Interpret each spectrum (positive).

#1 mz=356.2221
55.0548 : 3
57.0704 : 2
59.0609 : 4
69.0703 : 5 [C5H9+]
73.0287 : 3 [C3H5O2+]
81.0700 : 4 [C6H9+]
83.0857 : 2
95.0856 : 5 [C7H11+]
97.1011 : 4 [C7H13+]
109.1012 : 3
121.1012 : 2
150.0776 : 25
151.0821 : 7
200.0707 : 77 [C12H10NO2+ (C10H20O lost)]
201.0740 : 4
214.0866 : 4 [C13H12NO2+ (C9H18O lost)]
228.1020 : 8 [C14H14NO2+ (C8H16O lost)]
242.1178 : 8 [C15H16NO2+ (C7H14O lost)]
268.1332 : 5 [C17H18NO2+ (C5H12O lost)]
338.2122 : 8 [C22H28NO2+ (H2O lost)]
356.2225 : 100 [precursor]
Annotation?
Ion formula C22H30NO3+; adduct and structure open. Class: Pyridines and derivatives. Confidence 1.00. It comes off at 278 s.

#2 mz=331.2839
55.0547 : 33 [C4H7+]
57.0703 : 55 [C4H9+]
67.0546 : 41 [C5H7+]
69.0703 : 85 [C5H9+]
71.0858 : 53 [C5H11+]
81.0700 : 88 [C6H9+]
83.0857 : 79 [C6H11+]
91.0544 : 73 [C7H7+]
92.0707 : 39
95.0856 : 100 [C7H11+]
97.1012 : 68 [C7H13+]
107.0856 : 41 [C8H11+]
109.1012 : 75 [C8H13+]
111.1169 : 39 [C8H15+]
121.1013 : 35 [C9H13+]
123.1170 : 47 [C9H15+]
133.1015 : 48 [C10H13+ (C9H26O4 lost)]
147.1168 : 33 [C11H15+ (C8H24O4 lost)]
203.1064 : 56
245.2264 : 41 [C18H29+ (CH10O4 lost)]
285.1856 : 41
314.1116 : 36
Which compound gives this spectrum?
Likely formula C19H38O4 ([M+H]+, ion C19H39O4+). Class: Fatty Acyls. Confidence 0.96. It comes off at 280 s.

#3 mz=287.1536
62.0605 : 2
147.1169 : 2
180.0809 : 100 [C13H10N+ (C7H9N lost)]
181.0887 : 67 [C13H11N+•]
182.0919 : 5
195.0916 : 4 [C13H11N2+ (C7H8 lost)]
287.1540 : 18 [precursor]
Which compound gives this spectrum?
Likely formula C20H18N2 ([M+H]+, ion C20H19N2+). Confidence 0.72. It comes off at 281 s.

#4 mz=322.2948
55.0549 : 11 [C4H7+]
57.0704 : 27 [C4H9+]
67.0550 : 15 [C5H7+]
71.0857 : 21 [C5H11+]
81.0704 : 18 [C6H9+]
83.0861 : 13 [C6H11+]
85.0650 : 11 [C5H9O+]
85.1017 : 12 [C6H13+]
89.0598 : 100
93.0704 : 13 [C7H9+]
95.0854 : 23 [C7H11+]
109.1017 : 13 [C8H13+]
119.0861 : 11 [C9H11+]
123.1174 : 7 [C9H15+ (C8H25NO4 lost)]
133.0860 : 24
149.1333 : 7 [C11H17+ (C6H23NO4 lost)]
151.0966 : 99 [C6H15O4+ (C11H25N lost)]
245.1899 : 7
291.1965 : 21
304.1288 : 17
305.1303 : 80
305.2688 : 12 [C17H37O4+ (NH3 lost)]
What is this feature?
Likely formula C17H36O4 ([M+NH4]+, ion C17H40NO4+). Class: Organooxygen compounds. Confidence 0.94. It comes off at 282 s.
Possible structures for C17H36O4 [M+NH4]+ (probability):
- 2-[2-(2-undecoxyethoxy)ethoxy]ethanol, CCCCCCCCCCCOCCOCCOCCO, p=0.44
- 2-[2-[2-(8-methyldecoxy)ethoxy]ethoxy]ethanol, CCC(C)CCCCCCCOCCOCCOCCO, p=0.04
- none of these, p=0.52

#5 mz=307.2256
67.0546 : 13 [C5H7+]
69.0702 : 17 [C5H9+]
71.0857 : 12
81.0701 : 23 [C6H9+]
91.0543 : 13 [C7H7+]
93.0697 : 14 [C7H9+]
95.0490 : 30 [C6H7O+]
95.0855 : 26 [C7H11+]
99.0804 : 13 [C6H11O+]
105.0700 : 12 [C8H9+]
109.1012 : 14 [C8H13+ (C11H18O3 lost)]
119.0854 : 11 [C9H11+ (C10H20O3 lost)]
121.1011 : 16 [C9H13+ (C10H18O3 lost)]
133.1013 : 13 [C10H13+ (C9H18O3 lost)]
137.0960 : 17 [C9H13O+ (C10H18O2 lost)]
147.1167 : 13 [C11H15+ (C8H16O3 lost)]
151.1118 : 45 [C10H15O+ (C9H16O2 lost)]
177.1280 : 13 [C12H17O+ (C7H14O2 lost)]
251.1062 : 15
261.0906 : 13
275.2004 : 46
307.2279 : 100 [precursor]
What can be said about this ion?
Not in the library, but it fragments like FA 18:4 ethyl ester offset by +1.9793 = +O -CH2. 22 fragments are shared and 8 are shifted. Ion C19H31O3+, neutral C19H30O3. The formula is firmer than the structure. It comes off at 283 s.

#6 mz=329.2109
95.0857 : 2
171.0806 : 4 [C12H11O+ (C9H18O2 lost)]
187.1119 : 100 [C13H15O+ (C8H14O2 lost)]
188.1151 : 7
199.1118 : 6 [C14H15O+ (C7H14O2 lost)]
213.1275 : 7 [C15H17O+ (C6H12O2 lost)]
227.1432 : 8 [C16H19O+ (C5H10O2 lost)]
269.1899 : 12 [C19H25O+ (C2H4O2 lost)]
329.2114 : 13 [precursor]
Best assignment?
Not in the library, but it fragments like 1,4a-dimethyl-9-oxo-7-propan-2-yl-3,4,10,10a-tetrahydro-2H-phenanthrene-1-carboxylic acid (CC(C)c1ccc2c(c1)C(=O)CC1C(C)(C(=O)O)CCCC21C) offset by +14.0157 = +CH2. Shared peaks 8, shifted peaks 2. Ion C21H29O3+, neutral C21H28O3. Most simply one more CH2 (methylated form or homolog), position undetermined. Treat the relationship as a lead only. It comes off at 291 s.

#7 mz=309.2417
55.0548 : 17 [C4H7+]
67.0545 : 34 [C5H7+]
69.0702 : 23 [C5H9+]
79.0543 : 18 [C6H7+]
81.0700 : 43 [C6H9+]
83.0857 : 23 [C6H11+]
93.0699 : 32 [C7H9+]
95.0857 : 44 [C7H11+]
97.1012 : 20 [C7H13+]
107.0856 : 29 [C8H11+]
109.1013 : 27 [C8H13+]
119.0856 : 16 [C9H11+ (C10H22O3 lost)]
121.1012 : 69 [C9H13+ (C10H20O3 lost)]
123.1166 : 18 [C9H15+ (C10H18O3 lost)]
125.0964 : 15 [C8H13O+ (C11H20O2 lost)]
133.1013 : 26 [C10H13+ (C9H20O3 lost)]
135.1169 : 55 [C10H15+ (C9H18O3 lost)]
137.0963 : 18 [C9H13O+ (C10H20O2 lost)]
149.1326 : 20 [C11H17+ (C8H16O3 lost)]
151.1117 : 16 [C10H15O+ (C9H18O2 lost)]
165.1276 : 23 [C11H17O+ (C8H16O2 lost)]
277.2159 : 100 [C18H29O2+ (CH4O lost)]
What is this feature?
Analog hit: FA 18:1;O methyl ester | [M+H-H2O]+ | delta +13.9793 | +O -H2. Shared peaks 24, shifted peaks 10. Ion formula C19H33O3+. Probably CH2 oxidized to a carbonyl; the site is not known. The formula is firmer than the structure. It comes off at 295 s.

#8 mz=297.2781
57.0704 : 58 [C4H9+]
67.0546 : 57 [C5H7+]
69.0702 : 100 [C5H9+]
71.0858 : 66 [C5H11+]
81.0700 : 81 [C6H9+]
83.0857 : 67 [C6H11+]
85.1012 : 34 [C6H13+]
87.0446 : 28 [C4H7O2+]
93.0700 : 47 [C7H9+]
95.0856 : 82 [C7H11+]
97.0648 : 39 [C6H9O+]
97.1013 : 62 [C7H13+]
107.0857 : 71 [C8H11+ (C11H26O2 lost)]
109.1013 : 65 [C8H13+ (C11H24O2 lost)]
111.1172 : 30 [C8H15+ (C11H22O2 lost)]
113.0603 : 28 [C6H9O2+ (C13H28 lost)]
121.1013 : 76 [C9H13+ (C10H24O2 lost)]
123.1170 : 32 [C9H15+ (C10H22O2 lost)]
135.1169 : 56 [C10H15+ (C9H22O2 lost)]
149.1327 : 42 [C11H17+ (C8H20O2 lost)]
251.1798 : 30
279.2328 : 54
Best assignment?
Likely formula C19H36O2 ([M+H]+, ion C19H37O2+). Confidence 0.73. It comes off at 297 s.

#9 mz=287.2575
55.0548 : 29 [C4H7+]
57.0704 : 65 [C4H9+]
69.0702 : 81 [C5H9+]
71.0859 : 51 [C5H11+]
81.0701 : 64 [C6H9+]
83.0857 : 99 [C6H11+]
85.1014 : 30 [C6H13+]
93.0699 : 31 [C7H9+ (C10H26O3 lost)]
95.0856 : 61 [C7H11+ (C10H24O3 lost)]
97.0649 : 31 [C6H9O+ (C11H26O2 lost)]
97.1013 : 66 [C7H13+ (C10H22O3 lost)]
107.0856 : 37 [C8H11+ (C9H24O3 lost)]
109.1012 : 34 [C8H13+ (C9H22O3 lost)]
121.1012 : 64 [C9H13+ (C8H22O3 lost)]
123.1169 : 32 [C9H15+ (C8H20O3 lost)]
125.0962 : 31 [C8H13O+ (C9H22O2 lost)]
135.1169 : 72 [C10H15+ (C7H20O3 lost)]
139.1118 : 29 [C9H15O+ (C8H20O2 lost)]
149.1326 : 58 [C11H17+ (C6H18O3 lost)]
163.1483 : 37
219.2111 : 100 [C16H27+ (CH8O3 lost)]
237.2214 : 69 [C16H29O+ (CH6O2 lost)]
Annotation?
Likely formula C17H34O3 ([M+H]+, ion C17H35O3+). Class: Fatty Acyls. Confidence 0.99. It comes off at 298 s.
Possible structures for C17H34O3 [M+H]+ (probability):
- methyl 10-hydroxyhexadecanoate, CCCCCCC(O)CCCCCCCCC(=O)OC, p=0.05
- methyl 9-hydroxyhexadecanoate, CCCCCCCC(O)CCCCCCCC(=O)OC, p=0.05
- Methyl 16-hydroxyhexadecanoate, COC(=O)CCCCCCCCCCCCCCCO, p=0.04
- methyl 8-hydroxyhexadecanoate, CCCCCCCCC(O)CCCCCCC(=O)OC, p=0.03
- methyl 7-hydroxyhexadecanoate, CCCCCCCCCC(O)CCCCCC(=O)OC, p=0.03
- none of these, p=0.80

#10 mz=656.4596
59.0608 : 2
72.0811 : 15 [C4H10N+]
86.0965 : 20 [C5H12N+]
94.0924 : 2
100.1121 : 100 [C6H14N+]
105.0698 : 2
119.0853 : 2
133.1017 : 2
154.1229 : 4
161.9036 : 2
172.1335 : 3
200.1626 : 2
228.1604 : 7 [C12H22NO3+]
285.2170 : 11 [C15H29N2O3+]
299.2320 : 23
327.2285 : 26 [C17H31N2O4+]
339.1960 : 3
363.0829 : 2
458.3257 : 4
611.4396 : 13 [C32H59N4O7+ (CH3NO lost)]
639.4296 : 16 [C33H59N4O8+ (NH3 lost)]
Annotation?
Likely formula C33H58N4O8 ([M+NH4]+, ion C33H62N5O8+). Class: Peptidomimetics. Confidence 0.98. It comes off at 309 s.
Possible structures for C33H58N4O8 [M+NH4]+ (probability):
- CC(C)CC1NC(=O)C(C(C)C)NC(=O)CC(C)COC(=O)C(CC(C)C)N(C)C(=O)C(C(C)C)NC(=O)C(C(C)C)OC1=O, p=0.16
- Sporidesmolide-I, CC(C)CC1N=C(O)C(C(C)C)N=C(O)C(C(C)C)OC(=O)C(CC(C)C)N(C)C(=O)C(C(C)C)N=C(O)C(C(C)C)OC1=O, p=0.07
- none of these, p=0.77

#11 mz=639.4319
59.0499 : 2
72.0811 : 12 [C4H10N+]
86.0965 : 21 [C5H12N+]
100.1121 : 100 [C6H14N+]
107.0857 : 2
140.1441 : 2
146.1174 : 3
172.1342 : 3
228.1597 : 14 [C12H22NO3+]
285.2157 : 12
299.2318 : 20 [C16H31N2O3+]
327.2274 : 22 [C17H31N2O4+]
331.2263 : 8 [C21H31O3+]
440.3133 : 2
458.3242 : 6 [C23H44N3O6+ (C10H15NO2 lost)]
611.4402 : 16 [C32H59N4O7+ (CO lost)]
612.4462 : 3
What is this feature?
Likely formula C33H58N4O8 ([M+H]+, ion C33H59N4O8+). Class: Peptidomimetics. Confidence 0.98. It comes off at 310 s.
Possible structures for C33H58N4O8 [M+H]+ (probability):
- Sporidesmolide-I, CC(C)CC1N=C(O)C(C(C)C)N=C(O)C(C(C)C)OC(=O)C(CC(C)C)N(C)C(=O)C(C(C)C)N=C(O)C(C(C)C)OC1=O, p=0.30
- CC(C)CC1NC(=O)C(C(C)C)NC(=O)CC(C)COC(=O)C(CC(C)C)N(C)C(=O)C(C(C)C)NC(=O)C(C(C)C)OC1=O, p=0.15
- none of these, p=0.55

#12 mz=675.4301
74.8939 : 5
89.0596 : 5
150.0519 : 19
167.8989 : 6
168.0997 : 8 [C7H15NNaO2+]
222.1102 : 33 [C10H17NNaO3+]
277.1513 : 6
357.2043 : 31
377.2042 : 23
392.9292 : 5
398.8849 : 5
438.4440 : 6
449.2622 : 7
476.2751 : 7
488.7456 : 6
490.2881 : 20 [C24H41N3NaO6+ (C10H19NO2 lost)]
603.3731 : 11
675.4307 : 100 [precursor]
Which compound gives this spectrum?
Likely formula C34H60N4O8 ([M+Na]+, ion C34H60N4NaO8+). Another ion of the same compound would help confirm this. Confidence 0.92. It comes off at 314 s.

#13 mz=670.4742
86.0966 : 38 [C5H12N+]
100.1121 : 100 [C6H14N+]
101.0711 : 4
133.0860 : 3
133.1011 : 3
173.1331 : 3
200.1648 : 3
228.1602 : 15 [C12H22NO3+]
271.2052 : 3
285.2175 : 12 [C15H29N2O3+]
299.2007 : 3
301.2137 : 6 [C15H29N2O4+]
313.2476 : 17
317.2121 : 4
337.1777 : 7 [C17H25N2O5+]
341.2433 : 19 [C18H33N2O4+]
355.1869 : 7 [C17H27N2O6+]
357.2051 : 10
375.2150 : 3
472.3393 : 4
625.4538 : 14 [C33H61N4O7+ (CH3NO lost)]
653.4449 : 8
Which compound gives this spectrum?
Likely formula C34H60N4O8 ([M+NH4]+, ion C34H64N5O8+). Class: Peptidomimetics. Confidence 0.94. It comes off at 315 s.
Possible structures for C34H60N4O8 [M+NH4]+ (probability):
- Sporidesmolide II, CCC(C)C1N=C(O)C(C(C)C)OC(=O)C(CC(C)C)N(C)C(=O)C(C(C)C)N=C(O)C(C(C)C)OC(=O)C(CC(C)C)N=C1O, p=0.26
- none of these, p=0.74

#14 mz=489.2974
69.0701 : 1 [C5H9+]
80.9478 : 1
81.0701 : 2 [C6H9+]
83.0857 : 1 [C6H11+]
93.0698 : 2 [C7H9+]
95.0852 : 2 [C7H11+]
101.0709 : 2
109.1013 : 2 [C8H13+]
121.1011 : 2 [C9H13+]
131.0850 : 1 [C10H11+]
135.1170 : 2 [C10H15+]
149.1324 : 3 [C11H17+]
167.1435 : 2 [C11H19O+]
205.9573 : 1
240.2552 : 1
241.1790 : 2
322.2539 : 1
337.1773 : 32 [C20H26NaO3+ (C10H16O lost)]
338.1804 : 3
447.3452 : 2
449.3011 : 2
489.2969 : 100 [precursor]
What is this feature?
Ion formula C30H42NaO4+; adduct and structure open. Another ion of the same compound would help confirm this. Confidence 0.91. It comes off at 321 s.

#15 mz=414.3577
55.0547 : 5 [C4H7+]
57.0704 : 9 [C4H9+]
69.0702 : 13 [C5H9+]
71.0858 : 7 [C5H11+]
81.0701 : 3
83.0857 : 16 [C6H11+]
85.1013 : 4
95.0856 : 3
97.1012 : 18 [C7H13+]
102.0550 : 11 [C4H8NO2+]
104.0707 : 100 [C4H10NO2+]
111.1169 : 9 [C8H15+]
125.1326 : 3
275.2730 : 2
293.2836 : 7 [C20H37O+ (C4H11NO3 lost)]
396.3477 : 10 [C24H46NO3+ (H2O lost)]
Best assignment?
Ion formula C24H48NO4+; adduct and structure open. Confidence 1.00. It comes off at 327 s.

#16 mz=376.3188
69.0702 : 2 [C5H9+]
72.0432 : 2
109.1017 : 2 [C8H13+]
197.1615 : 2
376.3199 : 100 [precursor]
What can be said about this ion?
Ion formula C22H43NNaO2+; adduct and structure open. Another ion of the same compound would help confirm this. Confidence 0.91. It comes off at 327 s.

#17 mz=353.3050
55.0547 : 14 [C4H7+]
57.0704 : 18 [C4H9+]
67.0546 : 42 [C5H7+]
69.0703 : 30 [C5H9+]
71.0858 : 6 [C5H11+]
80.9480 : 6
81.0701 : 100 [C6H9+]
83.0857 : 29 [C6H11+]
93.0700 : 6 [C7H9+]
95.0855 : 82 [C7H11+]
97.1012 : 36 [C7H13+]
107.0857 : 14 [C8H11+]
109.1013 : 55 [C8H13+]
111.1172 : 7 [C8H15+]
121.1012 : 14 [C9H13+]
123.1171 : 32 [C9H15+]
135.1169 : 16 [C10H15+]
137.1325 : 16 [C10H17+]
173.1330 : 5
317.2836 : 11 [C22H37O+ (2 H2O lost)]
335.2944 : 44 [C22H39O2+ (H2O lost)]
336.1893 : 6
Which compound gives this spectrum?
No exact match. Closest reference: FA 22:1 ([M+H]+ 339.3258), shifted by +13.9793 (+O -H2). 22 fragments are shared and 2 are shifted. Formula C22H40O3, [M+H]+. Suggests CH2 oxidized to a carbonyl. Treat the relationship as a lead only. It comes off at 329 s.

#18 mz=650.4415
59.0608 : 3
119.9755 : 3
125.0966 : 4
147.0808 : 15 [C10H11O+]
147.1171 : 4 [C11H15+]
173.1325 : 13 [C13H17+]
187.1123 : 38 [C13H15O+]
253.1937 : 4
269.1896 : 24 [C19H25O+]
301.2156 : 7 [C20H29O2+]
315.1951 : 100 [C20H27O3+]
316.1996 : 5
319.2254 : 5 [C20H31O3+]
504.4682 : 4
507.2188 : 4
What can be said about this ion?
Likely formula C40H56O6 ([M+NH4]+, ion C40H60NO6+). Confidence 0.91. It comes off at 333 s.

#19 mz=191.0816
66.0341 : 11 [C4H4N+ (C6H7NO2 lost)]
67.0185 : 4 [C4H3O+ (C6H8N2O lost)]
73.0287 : 7 [C3H5O2+ (C7H6N2 lost)]
84.0445 : 38 [C4H6NO+ (C6H5NO lost)]
107.0604 : 87 [C6H7N2+ (C4H4O2 lost)]
125.0710 : 100 [C6H9N2O+ (C4H2O lost)]
126.0746 : 8
148.0870 : 20
149.0822 : 6
150.0549 : 27 [C8H8NO2+ (C2H3N lost)]
150.0659 : 8
191.0807 : 38 [precursor]
Which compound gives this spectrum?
Formula only (level 4): C10H10N2O2, [M+H]+. It comes off at 368 s.

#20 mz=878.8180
55.0549 : 14 [C4H7+]
57.0704 : 78 [C4H9+]
67.0547 : 39 [C5H7+]
69.0701 : 51 [C5H9+]
71.0858 : 76 [C5H11+]
81.0701 : 64 [C6H9+]
83.0856 : 58 [C6H11+]
85.1013 : 41 [C6H13+]
93.0701 : 7 [C7H9+]
95.0856 : 100 [C7H11+]
97.1012 : 45 [C7H13+]
109.1011 : 45 [C8H13+]
121.1015 : 11 [C9H13+]
123.1170 : 27 [C9H15+]
209.1217 : 7
265.2548 : 7
406.4181 : 7
577.5200 : 97 [C37H69O4+]
578.5219 : 9
579.5353 : 76 [C37H71O4+]
605.5510 : 87 [C39H73O4+]
862.2326 : 8
Annotation?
triacylglycerol; TG 52:1; C55H104O6; [M+NH4]+. Only the total of carbons and double bonds is known. It comes off at 421 s.

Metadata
Source given for the study: environmental samples
Acquired on: Q Exactive
Preparation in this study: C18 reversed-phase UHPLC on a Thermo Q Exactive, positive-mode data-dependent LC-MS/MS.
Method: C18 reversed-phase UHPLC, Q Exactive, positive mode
Study: EMP 500 Metabolomics
